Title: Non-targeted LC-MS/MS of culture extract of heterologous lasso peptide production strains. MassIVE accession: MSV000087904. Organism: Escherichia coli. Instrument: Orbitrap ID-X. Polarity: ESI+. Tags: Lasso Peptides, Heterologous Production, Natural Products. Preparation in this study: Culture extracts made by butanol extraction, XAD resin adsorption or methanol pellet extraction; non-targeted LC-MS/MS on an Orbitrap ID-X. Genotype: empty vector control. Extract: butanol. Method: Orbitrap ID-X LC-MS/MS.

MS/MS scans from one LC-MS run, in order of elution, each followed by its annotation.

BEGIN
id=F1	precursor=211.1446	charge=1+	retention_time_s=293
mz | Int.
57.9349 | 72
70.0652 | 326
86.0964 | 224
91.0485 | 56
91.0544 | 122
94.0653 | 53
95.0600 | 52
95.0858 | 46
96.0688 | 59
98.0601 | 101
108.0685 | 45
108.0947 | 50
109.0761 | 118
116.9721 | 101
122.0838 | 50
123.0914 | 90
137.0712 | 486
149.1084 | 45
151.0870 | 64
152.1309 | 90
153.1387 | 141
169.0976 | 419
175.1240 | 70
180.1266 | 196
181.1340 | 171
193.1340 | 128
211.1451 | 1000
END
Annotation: Ion formula C11H19N2O2+; adduct and structure open.
Peak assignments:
70.0652 C4H8N+
86.0964 C5H12N+
91.0544 C7H7+
94.0653 C6H8N+
95.0600 C5H7N2+
95.0858 C7H11+
98.0601 C5H8NO+
109.0761 C6H9N2+
122.0838 C7H10N2+•
123.0914 C7H11N2+ (loss of C4H8O2)
137.0712 C7H9N2O+ (loss of C4H10O)
151.0870 C8H11N2O+ (loss of C3H8O)
153.1387 C9H17N2+ (loss of C2H2O2)
169.0976 C8H13N2O2+ (loss of C3H6)
180.1266 C10H16N2O+•
181.1340 C10H17N2O+ (loss of CH2O)
193.1340 C11H17N2O+ (loss of H2O)
211.1451 precursor

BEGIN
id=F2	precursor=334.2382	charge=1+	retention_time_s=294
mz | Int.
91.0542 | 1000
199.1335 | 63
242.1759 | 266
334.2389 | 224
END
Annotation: Ion formula C20H32NO3+; adduct and structure open.
Possible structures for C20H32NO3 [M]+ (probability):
11% C[N+](C)(CCCCC(=O)CCCCCC(=O)O)Cc1ccccc1 (in silico)
89% other
Peak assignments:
91.0542 C7H7+
199.1335 C11H19O3+
242.1759 C13H24NO3+ (loss of C7H8)
334.2389 precursor

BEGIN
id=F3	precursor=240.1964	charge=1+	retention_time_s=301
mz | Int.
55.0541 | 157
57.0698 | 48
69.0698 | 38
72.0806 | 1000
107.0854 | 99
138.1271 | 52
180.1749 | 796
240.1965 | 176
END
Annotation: Ion formula C14H26NO2+; adduct and structure open.
Peak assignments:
55.0541 C4H7+
57.0698 C4H9+
72.0806 C4H10N+
107.0854 C8H11+
138.1271 C9H16N+
180.1749 C12H22N+ (loss of C2H4O2)
240.1965 precursor

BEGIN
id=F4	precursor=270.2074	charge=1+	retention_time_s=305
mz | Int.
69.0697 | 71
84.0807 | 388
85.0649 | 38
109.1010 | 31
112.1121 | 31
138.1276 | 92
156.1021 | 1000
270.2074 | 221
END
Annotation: Ion formula C15H28NO3+; adduct and structure open.
Peak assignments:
69.0697 C5H9+
84.0807 C5H10N+
138.1276 C9H16N+
156.1021 C8H14NO2+
270.2074 precursor

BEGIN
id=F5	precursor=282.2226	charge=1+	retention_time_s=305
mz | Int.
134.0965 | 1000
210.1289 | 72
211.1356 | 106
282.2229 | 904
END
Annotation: Ion formula C20H28N+; adduct and structure open.
Possible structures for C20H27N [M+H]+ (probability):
14% N-phenyl-4-(2,4,4-trimethylpentan-2-yl)aniline, CC(C)(C)CC(C)(C)c1ccc(Nc2ccccc2)cc1
86% other
Peak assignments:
134.0965 C9H12N+
211.1356 C15H17N+•
282.2229 precursor

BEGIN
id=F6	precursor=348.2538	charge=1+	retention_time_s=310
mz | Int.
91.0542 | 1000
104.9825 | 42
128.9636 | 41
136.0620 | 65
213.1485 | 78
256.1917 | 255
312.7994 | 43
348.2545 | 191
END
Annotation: C21H34NO3+; most likely C21H34NO3 as [M]+. No structure assigned. Likely class: Benzene and substituted derivatives.
Peak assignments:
91.0542 C7H7+
213.1485 C12H21O3+
256.1917 C14H26NO3+ (loss of C7H8)
348.2545 precursor

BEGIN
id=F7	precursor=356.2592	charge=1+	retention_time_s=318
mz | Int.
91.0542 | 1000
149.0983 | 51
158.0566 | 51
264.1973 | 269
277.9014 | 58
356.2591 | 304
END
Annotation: Ion formula C23H34NO2+; adduct and structure open.
Peak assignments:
91.0542 C7H7+
356.2591 precursor

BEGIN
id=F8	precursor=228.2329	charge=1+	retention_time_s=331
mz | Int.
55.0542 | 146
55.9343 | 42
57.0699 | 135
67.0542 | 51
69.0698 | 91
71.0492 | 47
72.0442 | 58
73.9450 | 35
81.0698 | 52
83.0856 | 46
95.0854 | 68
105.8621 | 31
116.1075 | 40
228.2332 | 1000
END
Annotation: C14H30NO+; most likely C14H29NO as [M+H]+. No structure assigned.
Peak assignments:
55.0542 C4H7+
57.0699 C4H9+
67.0542 C5H7+
69.0698 C5H9+
71.0492 C4H7O+
72.0442 C3H6NO+
81.0698 C6H9+
83.0856 C6H11+
95.0854 C7H11+
116.1075 C6H14NO+
228.2332 precursor

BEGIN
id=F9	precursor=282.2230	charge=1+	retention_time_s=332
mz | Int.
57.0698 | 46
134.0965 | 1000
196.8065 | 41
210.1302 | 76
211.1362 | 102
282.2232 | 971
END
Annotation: Ion formula C20H28N+; adduct and structure open.
Possible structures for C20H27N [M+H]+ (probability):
14% N-phenyl-4-(2,4,4-trimethylpentan-2-yl)aniline, CC(C)(C)CC(C)(C)c1ccc(Nc2ccccc2)cc1
86% other
Peak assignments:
57.0698 C4H9+
134.0965 C9H12N+
211.1362 C15H17N+•
282.2232 precursor

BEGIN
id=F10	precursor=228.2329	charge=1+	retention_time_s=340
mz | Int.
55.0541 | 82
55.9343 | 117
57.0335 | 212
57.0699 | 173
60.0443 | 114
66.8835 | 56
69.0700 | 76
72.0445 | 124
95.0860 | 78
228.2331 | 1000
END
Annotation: C14H30NO+; most likely C14H29NO as [M+H]+. No structure assigned.
Peak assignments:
55.0541 C4H7+
57.0335 C3H5O+
57.0699 C4H9+
60.0443 C2H6NO+
69.0700 C5H9+
72.0445 C3H6NO+
95.0860 C7H11+
228.2331 precursor

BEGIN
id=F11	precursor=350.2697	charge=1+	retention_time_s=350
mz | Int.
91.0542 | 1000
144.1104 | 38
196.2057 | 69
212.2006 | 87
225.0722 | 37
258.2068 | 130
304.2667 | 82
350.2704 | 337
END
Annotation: Ion formula C21H36NO3+; adduct and structure open.
Peak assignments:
91.0542 C7H7+
196.2057 C13H26N+
212.2006 C13H26NO+
258.2068 C14H28NO3+ (loss of C7H8)
350.2704 precursor

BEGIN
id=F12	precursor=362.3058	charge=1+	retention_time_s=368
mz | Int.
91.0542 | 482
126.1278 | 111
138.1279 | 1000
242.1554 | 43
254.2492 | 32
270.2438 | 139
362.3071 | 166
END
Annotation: Ion formula C23H40NO2+; adduct and structure open.
Peak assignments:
91.0542 C7H7+
126.1278 C8H16N+
138.1279 C9H16N+
362.3071 precursor

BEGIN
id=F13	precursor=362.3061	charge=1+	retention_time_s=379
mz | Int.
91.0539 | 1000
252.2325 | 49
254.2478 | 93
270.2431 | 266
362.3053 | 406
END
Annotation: Ion formula C23H40NO2+; adduct and structure open.
Peak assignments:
91.0539 C7H7+
252.2325 C16H30NO+
254.2478 C16H32NO+
270.2431 C16H32NO2+ (loss of C7H8)
362.3053 precursor

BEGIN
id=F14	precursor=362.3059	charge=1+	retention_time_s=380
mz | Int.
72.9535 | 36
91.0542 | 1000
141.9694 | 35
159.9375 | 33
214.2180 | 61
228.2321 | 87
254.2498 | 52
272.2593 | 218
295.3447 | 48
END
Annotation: Ion formula C23H40NO2+; adduct and structure open.
Possible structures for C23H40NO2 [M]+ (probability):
25% C[N+](C)(CCCCCCCCCCCCCC(=O)O)Cc1ccccc1
75% other
Peak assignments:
91.0542 C7H7+
228.2321 C14H30NO+
272.2593 C16H34NO2+ (loss of C7H6)

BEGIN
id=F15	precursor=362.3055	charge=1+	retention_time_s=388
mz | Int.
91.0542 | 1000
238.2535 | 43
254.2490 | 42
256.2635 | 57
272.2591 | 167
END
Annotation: Ion formula C23H40NO2+; adduct and structure open.
Possible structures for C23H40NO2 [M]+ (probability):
26% C[N+](C)(CCCCCCCCCCCCCC(=O)O)Cc1ccccc1
74% other
Peak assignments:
91.0542 C7H7+
238.2535 C16H32N+
256.2635 C16H34NO+
272.2591 C16H34NO2+ (loss of C7H6)

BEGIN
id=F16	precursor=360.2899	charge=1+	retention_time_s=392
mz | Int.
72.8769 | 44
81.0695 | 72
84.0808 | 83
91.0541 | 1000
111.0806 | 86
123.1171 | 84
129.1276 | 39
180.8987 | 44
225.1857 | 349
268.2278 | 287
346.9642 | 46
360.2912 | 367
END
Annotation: Ion formula C23H38NO2+; adduct and structure open. Likely class: Benzene and substituted derivatives.
Peak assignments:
81.0695 C6H9+
84.0808 C5H10N+
91.0541 C7H7+
111.0806 C7H11O+
123.1171 C9H15+
225.1857 C14H25O2+
268.2278 C16H30NO2+ (loss of C7H8)
360.2912 precursor

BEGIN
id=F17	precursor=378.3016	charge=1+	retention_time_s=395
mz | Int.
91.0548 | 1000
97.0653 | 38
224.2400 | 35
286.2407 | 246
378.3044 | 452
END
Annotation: Ion formula C23H40NO3+; adduct and structure open. This ion alone may not settle the call.
Peak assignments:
91.0548 C7H7+
378.3044 precursor

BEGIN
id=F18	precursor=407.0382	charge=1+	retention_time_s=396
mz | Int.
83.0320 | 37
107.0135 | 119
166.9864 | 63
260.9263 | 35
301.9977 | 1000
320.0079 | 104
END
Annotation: Not annotated.
